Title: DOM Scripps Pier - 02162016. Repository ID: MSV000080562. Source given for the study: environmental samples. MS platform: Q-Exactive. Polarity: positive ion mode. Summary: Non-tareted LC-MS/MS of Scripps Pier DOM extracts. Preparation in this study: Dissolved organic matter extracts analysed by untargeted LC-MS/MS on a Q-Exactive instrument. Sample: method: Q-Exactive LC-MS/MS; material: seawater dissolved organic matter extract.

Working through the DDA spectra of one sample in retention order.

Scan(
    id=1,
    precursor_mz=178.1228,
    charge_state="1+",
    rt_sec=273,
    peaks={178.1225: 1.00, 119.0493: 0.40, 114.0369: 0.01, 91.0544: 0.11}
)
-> Main product ions: 119.0493 C8H7O+, 91.0544 C7H7+. Composition C11H16NO+; not identified further.
Structure candidates for C11H16NO [M]+, most likely first: trimethyl(phenacyl)azanium, C[N+](C)(C)CC(=O)c1ccccc1: 0.28; (2-formylphenyl)methyl-trimethylazanium, C[N+](C)(C)Cc1ccccc1C=O: 0.18; [(E)-2-(4-hydroxyphenyl)ethenyl]-trimethylazanium, C[N+](C)(C)C=Cc1ccc(O)cc1: 0.13; trimethyl-(4-methylbenzoyl)azanium, Cc1ccc(C(=O)[N+](C)(C)C)cc1: 0.05; none of these: 0.36

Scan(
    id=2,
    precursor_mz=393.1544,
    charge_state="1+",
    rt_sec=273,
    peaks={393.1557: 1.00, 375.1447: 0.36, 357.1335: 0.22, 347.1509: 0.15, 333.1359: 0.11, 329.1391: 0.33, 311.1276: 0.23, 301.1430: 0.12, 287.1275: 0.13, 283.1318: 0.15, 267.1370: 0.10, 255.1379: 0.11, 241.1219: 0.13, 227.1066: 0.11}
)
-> C20H25O8+; most likely C20H24O8 as [M+H]+. No structure assigned.

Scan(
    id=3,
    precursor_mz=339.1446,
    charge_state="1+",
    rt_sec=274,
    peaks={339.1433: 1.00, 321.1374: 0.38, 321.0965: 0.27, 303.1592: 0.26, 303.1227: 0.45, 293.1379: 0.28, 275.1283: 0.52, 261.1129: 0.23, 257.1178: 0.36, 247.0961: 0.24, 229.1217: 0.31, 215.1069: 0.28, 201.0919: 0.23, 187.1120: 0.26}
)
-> Peaks explained: 303.1227 C17H19O5+, 293.1379 C16H21O5+, 275.1283 C16H19O4+, 257.1178 C16H17O3+, 229.1217 C15H17O2+, 215.1069 C14H15O2+. C17H23O7+; most likely C17H22O7 as [M+H]+. No structure assigned.
